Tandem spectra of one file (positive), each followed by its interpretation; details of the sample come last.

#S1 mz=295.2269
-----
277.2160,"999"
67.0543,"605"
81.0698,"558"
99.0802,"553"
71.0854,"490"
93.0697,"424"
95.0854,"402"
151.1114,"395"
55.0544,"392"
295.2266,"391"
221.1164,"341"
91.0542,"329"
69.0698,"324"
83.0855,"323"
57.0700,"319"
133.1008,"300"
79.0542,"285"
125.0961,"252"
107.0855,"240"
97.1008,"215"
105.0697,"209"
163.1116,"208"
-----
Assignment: Ion formula C18H31O3+; adduct and structure open. Observed at 401 s.
Peak assignments: 55.0544 C4H7+; 57.0700 C4H9+; 67.0543 C5H7+; 69.0698 C5H9+; 71.0854 C5H11+; 79.0542 C6H7+; 81.0698 C6H9+; 83.0855 C6H11+; 91.0542 C7H7+; 93.0697 C7H9+; 95.0854 C7H11+; 97.1008 C7H13+; 99.0802 C6H11O+; 105.0697 C8H9+; 107.0855 C8H11+; 125.0961 C8H13O+; 133.1008 C10H13+; 151.1114 C10H15O+; 163.1116 C11H15O+; 277.2160 C18H29O2+ (H2O lost); 295.2266 C18H31O3+ (precursor)

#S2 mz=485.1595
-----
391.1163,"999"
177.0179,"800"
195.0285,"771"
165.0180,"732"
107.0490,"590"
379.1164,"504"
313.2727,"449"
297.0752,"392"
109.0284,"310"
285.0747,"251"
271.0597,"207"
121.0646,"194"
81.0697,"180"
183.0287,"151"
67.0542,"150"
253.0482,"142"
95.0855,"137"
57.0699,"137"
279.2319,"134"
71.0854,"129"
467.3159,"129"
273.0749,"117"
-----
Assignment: Ion C29H25O7+, likely [M+H]+ of C29H24O7; structure open. Observed at 402 s.
Peak assignments: 57.0699 C4H9+; 67.0542 C5H7+; 71.0854 C5H11+; 81.0697 C6H9+; 95.0855 C7H11+; 107.0490 C7H7O+; 109.0284 C6H5O2+; 121.0646 C8H9O+; 165.0180 C8H5O4+; 177.0179 C9H5O4+; 183.0287 C8H7O5+; 195.0285 C9H7O5+; 253.0482 C15H9O4+; 271.0597 C15H11O5+; 273.0749 C15H13O5+; 285.0747 C16H13O5+; 297.0752 C17H13O5+; 379.1164 C22H19O6+; 391.1163 C23H19O6+ (C6H6O lost)

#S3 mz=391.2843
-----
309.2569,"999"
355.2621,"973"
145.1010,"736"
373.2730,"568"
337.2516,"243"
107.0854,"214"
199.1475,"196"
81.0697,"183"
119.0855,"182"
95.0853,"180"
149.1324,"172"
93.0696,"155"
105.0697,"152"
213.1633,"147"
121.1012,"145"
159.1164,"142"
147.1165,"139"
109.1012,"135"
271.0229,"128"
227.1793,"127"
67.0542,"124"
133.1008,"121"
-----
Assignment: Level 2: 12-Ketolithocholic acid | C24H38O4 | [M+H]+ | CC(CCC(=O)O)C1CCC2C3CCC4CC(O)CCC4(C)C3CC(=O)C12C. Observed at 401 s.
Peak assignments: 81.0697 C6H9+; 93.0696 C7H9+; 95.0853 C7H11+; 105.0697 C8H9+; 107.0854 C8H11+; 109.1012 C8H13+; 119.0855 C9H11+; 121.1012 C9H13+; 133.1008 C10H13+; 145.1010 C11H13+; 147.1165 C11H15+; 149.1324 C11H17+; 159.1164 C12H15+; 199.1475 C15H19+; 213.1633 C16H21+; 227.1793 C17H23+; 309.2569 C23H33+ (CH6O4 lost); 337.2516 C24H33O+ (3 H2O lost); 355.2621 C24H35O2+ (2 H2O lost); 373.2730 C24H37O3+ (H2O lost)

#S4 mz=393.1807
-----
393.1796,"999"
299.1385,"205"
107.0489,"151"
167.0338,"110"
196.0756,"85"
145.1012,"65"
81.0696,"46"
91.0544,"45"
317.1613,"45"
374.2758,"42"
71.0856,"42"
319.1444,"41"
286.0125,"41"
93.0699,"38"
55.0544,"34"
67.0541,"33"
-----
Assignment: Best ion formula, uncertain: C23H25N2O4+. Observed at 403 s.
Peak assignments: 55.0544 C4H7+; 67.0541 C5H7+; 71.0856 C5H11+; 81.0696 C6H9+; 91.0544 C7H7+; 93.0699 C7H9+; 107.0489 C7H7O+; 145.1012 C11H13+; 167.0338 C8H7O4+; 196.0756 C13H10NO+; 299.1385 C17H19N2O3+ (C6H6O lost); 319.1444 C20H19N2O2+ (C3H6O2 lost); 393.1796 C23H25N2O4+ (precursor)

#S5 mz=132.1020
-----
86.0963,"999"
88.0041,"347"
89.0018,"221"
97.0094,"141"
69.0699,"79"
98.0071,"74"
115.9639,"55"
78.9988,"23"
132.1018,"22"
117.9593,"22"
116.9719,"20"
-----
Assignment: Ion C6H14NO2+, likely [M+H]+ of C6H13NO2; structure open. Class: Carboxylic acids and derivatives. Observed at 401 s.
Possible structures for C6H13NO2 [M+H]+ (probability): Leucine, CC(C)CC(N)C(=O)O: 0.13; Isoleucine, CCC(C)C(N)C(=O)O: 0.06; Norleucine, CCCCC(N)C(=O)O: 0.04; not listed: 0.77
Peak assignments: 69.0699 C5H9+ (CH5NO2 lost); 86.0963 C5H12N+ (CH2O2 lost); 132.1018 C6H14NO2+ (precursor)

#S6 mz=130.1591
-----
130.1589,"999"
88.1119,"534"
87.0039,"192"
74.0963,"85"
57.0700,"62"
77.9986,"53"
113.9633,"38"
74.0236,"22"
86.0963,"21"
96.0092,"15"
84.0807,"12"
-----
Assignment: Ion formula C8H20N+; adduct and structure open. Observed at 403 s.
Peak assignments: 57.0700 C4H9+ (C4H11N lost); 74.0963 C4H12N+ (C4H8 lost); 88.1119 C5H14N+ (C3H6 lost); 130.1589 C8H20N+ (precursor)

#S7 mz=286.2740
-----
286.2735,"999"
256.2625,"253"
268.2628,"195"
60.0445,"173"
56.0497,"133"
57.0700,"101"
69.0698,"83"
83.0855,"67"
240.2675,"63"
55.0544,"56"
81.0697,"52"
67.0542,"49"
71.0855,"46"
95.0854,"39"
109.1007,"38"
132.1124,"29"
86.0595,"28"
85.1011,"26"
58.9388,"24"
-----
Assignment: Ion formula C17H36NO2+; adduct and structure open. Class: Organooxygen compounds. Observed at 405 s.
Peak assignments: 55.0544 C4H7+; 56.0497 C3H6N+; 57.0700 C4H9+; 60.0445 C2H6NO+; 67.0542 C5H7+; 69.0698 C5H9+; 71.0855 C5H11+; 81.0697 C6H9+; 83.0855 C6H11+; 85.1011 C6H13+; 86.0595 C4H8NO+; 95.0854 C7H11+; 109.1007 C8H13+; 240.2675 C16H34N+ (CH2O2 lost); 256.2625 C16H34NO+ (CH2O lost); 268.2628 C17H34NO+ (H2O lost); 286.2735 C17H36NO2+ (precursor)

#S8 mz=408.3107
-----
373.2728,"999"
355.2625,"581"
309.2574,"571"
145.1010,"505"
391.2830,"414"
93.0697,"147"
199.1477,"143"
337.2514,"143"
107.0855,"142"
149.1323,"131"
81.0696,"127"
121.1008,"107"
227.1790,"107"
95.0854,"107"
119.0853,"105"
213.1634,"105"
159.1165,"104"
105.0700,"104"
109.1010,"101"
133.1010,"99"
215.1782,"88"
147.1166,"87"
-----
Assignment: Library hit: 12-Ketolithocholic acid; C24H38O4; [M+NH4]+; C(C)(CCC(=O)O)C1CCC2C3CCC4CC(O)CCC4(C)C3CC(=O)C12C. Observed at 401 s.
Peak assignments: 81.0696 C6H9+; 93.0697 C7H9+; 95.0854 C7H11+; 105.0700 C8H9+; 107.0855 C8H11+; 109.1010 C8H13+; 119.0853 C9H11+; 121.1008 C9H13+; 133.1010 C10H13+; 145.1010 C11H13+; 147.1166 C11H15+; 149.1323 C11H17+; 159.1165 C12H15+; 199.1477 C15H19+; 213.1634 C16H21+; 215.1782 C16H23+; 309.2574 C23H33+ (CH9NO4 lost); 337.2514 C24H33O+ (H9NO3 lost); 355.2625 C24H35O2+ (2 H2O + NH3 lost); 373.2728 C24H37O3+ (H2O + NH3 lost); 391.2830 C24H39O4+ (NH3 lost)

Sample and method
Source: Mus musculus
MS platform: Q Exactive
Data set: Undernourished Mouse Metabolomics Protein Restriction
